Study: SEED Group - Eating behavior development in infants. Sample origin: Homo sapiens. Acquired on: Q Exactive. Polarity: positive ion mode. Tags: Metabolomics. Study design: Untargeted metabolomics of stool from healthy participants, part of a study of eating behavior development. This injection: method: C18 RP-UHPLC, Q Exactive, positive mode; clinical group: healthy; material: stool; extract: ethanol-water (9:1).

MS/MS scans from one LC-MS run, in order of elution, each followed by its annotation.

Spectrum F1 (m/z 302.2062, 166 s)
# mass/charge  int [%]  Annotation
257.128  3
199.180  4  C11H23N2O+ (loss of C3H5NO3)
180.102  3
171.113  18  C8H15N2O2+ (loss of C6H13NO2)
144.121  3
144.102  5  C7H14NO2+ (loss of C7H14N2O2)
144.081  3
143.118  85  C7H15N2O+ (loss of C7H13NO3)
132.102  21  C6H14NO2+ (loss of C8H14N2O2)
130.086  4  C6H12NO2+ (loss of C8H16N2O2)
129.102  8  C6H13N2O+ (loss of C8H15NO3)
128.107  5  C7H14NO+ (loss of C7H14N2O3)
124.076  4  C7H10NO+ (loss of C7H18N2O3)
120.081  4  C8H10N+ (loss of C6H18N2O4)
116.070  14  C5H10NO2+ (loss of C9H18N2O2)
98.096  3
87.100  4
86.096  100  C5H12N+
84.081  19  C5H10N+
72.081  14  C4H10N+
70.065  17  C4H8N+
69.070  4
Identity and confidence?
Likely formula C14H27N3O4 ([M+H]+, ion C14H28N3O4+). (p = 0.97)

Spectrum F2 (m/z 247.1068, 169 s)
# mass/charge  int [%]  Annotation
243.044  4
229.097  5  C13H13N2O2+ (loss of H2O)
219.090  4
205.097  15  C11H13N2O2+ (loss of C2H2O)
201.102  64  C12H13N2O+ (loss of CH2O2)
189.074  5
188.070  100  C11H10NO2+ (piece *C(Cc1c[nH]c2ccccc12)C(=O)O)
187.086  14  C11H11N2O+ (loss of C2H4O2)
184.076  5  C12H10NO+ (loss of CH5NO2)
170.060  13  C11H8NO+ (loss of C2H7NO2)
160.095  4
160.075  4  C10H10NO+ (loss of C3H5NO2)
159.092  100  C10H11N2+ tryptophan immonium
146.060  27  C9H8NO+ (loss of C4H7NO2)
144.081  6  C10H10N+ (loss of C3H5NO3)
132.081  11  C9H10N+ (piece *Cc1c[nH]c2ccccc12)
130.065  35  C9H8N+ indolylmethyl (quinolinium)
87.100  8
86.096  40
84.081  12
72.081  4
70.065  5
What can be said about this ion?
C13H14N2O3, seen as [M+H]+. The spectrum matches N-Acetyltryptophan, CC(=O)NC(Cc1c[nH]c2ccccc12)C(=O)O (MSI level 2). Compound class: Carboxylic acids and derivatives.

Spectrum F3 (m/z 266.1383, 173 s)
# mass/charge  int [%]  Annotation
182.081  78  C9H12NO3+ (loss of C5H8O)
166.086  6  C9H12NO2+ (loss of C5H8O2)
165.054  63  C9H9O3+ (loss of C5H11NO)
147.044  8  C9H7O2+ (loss of C5H13NO2)
136.076  100  C8H10NO+ (loss of C6H10O3)
129.102  6
124.076  6  C7H10NO+ (loss of C7H10O3)
123.044  8  C7H7O2+ (loss of C7H13NO2)
121.084  6
120.081  43  C8H10N+ (loss of C6H10O4)
119.049  6  C8H7O+ (loss of C6H13NO3)
116.070  4  C5H10NO2+ (loss of C9H10O2)
110.071  4
91.054  4  C7H7+ (loss of C7H13NO4)
86.096  37  C5H12N+ (loss of C9H8O4)
85.065  9  C5H9O+ (loss of C9H11NO3)
84.081  17  C5H10N+ (loss of C9H10O4)
84.044  4
72.081  36  C4H10N+ (loss of C10H10O4)
70.065  12  C4H8N+ (loss of C10H12O4)
69.070  4
57.070  16  C4H9+
Identity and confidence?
Ion formula C14H20NO4+; adduct and structure open. Likely class: Carboxylic acids and derivatives. (p = 1.00)

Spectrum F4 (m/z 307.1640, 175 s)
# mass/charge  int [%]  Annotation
307.164  3  C16H23N2O4+ precursor
289.154  2
182.081  24  C9H12NO3+ (loss of C7H11NO)
170.081  5  C8H12NO3+ (loss of C8H11NO)
165.074  4
164.070  100  C9H10NO2+ (loss of C7H13NO2)
152.070  16  C8H10NO2+ (loss of C8H13NO2)
138.091  29  C8H12NO+ (loss of C8H11NO3)
136.076  14  C8H10NO+ (loss of C8H13NO3)
126.091  5  C7H12NO+ (loss of C9H11NO3)
124.076  3
86.096  3
What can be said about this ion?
Ion formula C16H23N2O4+; adduct and structure open. (p = 0.99)

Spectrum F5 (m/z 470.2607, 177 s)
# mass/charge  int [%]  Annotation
339.166  33  C15H23N4O5+ (loss of C6H13NO2)
260.160  6  C11H22N3O4+
243.133  31  C11H19N2O4+
242.150  31  C11H20N3O3+
229.154  20  C11H21N2O3+
228.134  7  C10H18N3O3+
211.108  26  C10H15N2O3+
197.128  23  C10H17N2O2+
183.113  62  C9H15N2O2+
138.091  4
132.102  17  C6H14NO2+
129.102  7  C6H13N2O+
129.066  11  C5H9N2O2+
120.081  5  C8H10N+
116.070  8  C5H10NO2+
101.071  100  C4H9N2O+
86.096  36  C5H12N+
84.081  10  C5H10N+
84.044  57  C4H6NO+
83.060  5  C4H7N2+
72.081  20  C4H10N+
70.065  27  C4H8N+
Identity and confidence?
Likely formula C21H35N5O7 ([M+H]+, ion C21H36N5O7+). Likely class: Polypeptides. (p = 0.95)

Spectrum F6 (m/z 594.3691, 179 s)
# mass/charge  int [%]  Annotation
447.347  3
327.201  3
283.174  3
221.139  2
219.123  3
207.123  3
201.123  4
177.112  13  C8H17O4+
175.096  13  C8H15O4+
163.096  3
134.089  4
133.086  56  C6H13O3+
131.070  24  C6H11O3+
121.086  4  C5H13O3+
120.081  3
103.075  9  C5H11O2+
90.063  5
89.060  100  C4H9O2+
87.044  78  C4H7O2+
86.096  5
70.065  3
59.050  10  C3H7O+
Identity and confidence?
Likely formula C25H52O14 ([M+NH4]+, ion C25H56NO14+). (p = 0.81)

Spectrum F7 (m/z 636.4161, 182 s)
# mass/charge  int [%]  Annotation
447.346  3
330.150  16
329.147  46  C15H23NO7+•
230.138  6  C11H20NO4+
221.138  3
214.126  7
213.123  39
191.055  2
177.112  16  C8H17O4+
175.096  3
133.086  63  C6H13O3+
131.070  5  C6H11O3+
120.081  6
116.070  8
103.039  7  C4H7O3+
89.060  100  C4H9O2+
87.044  14  C4H7O2+
86.096  8
84.081  2
72.081  2
70.065  17
Annotation?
Ion formula C28H62NO14+; adduct and structure open. Likely class: Organooxygen compounds. (p = 0.95)

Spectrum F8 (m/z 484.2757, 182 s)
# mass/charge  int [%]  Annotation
369.213  9  C17H29N4O5+ (loss of C5H9NO2)
271.147  5
270.144  100  C12H20N3O4+
253.117  7  C12H17N2O4+
252.134  15  C12H18N3O3+
242.150  6  C11H20N3O3+
229.154  13  C11H21N2O3+
224.139  9  C11H18N3O2+
215.139  19  C10H19N2O3+
211.108  12  C10H15N2O3+
186.124  8  C8H16N3O2+
183.113  17  C9H15N2O2+
129.066  6  C5H9N2O2+
128.107  63  C7H14NO+
120.081  8  C8H10N+
116.070  31  C5H10NO2+
110.096  8  C7H12N+
87.055  10  C3H7N2O+
86.096  65  C5H12N+
84.081  10  C5H10N+
72.081  20  C4H10N+
70.065  34  C4H8N+
What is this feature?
Likely formula C22H37N5O7 ([M+H]+, ion C22H38N5O7+). Likely class: Carboxylic acids and derivatives. (p = 0.98)
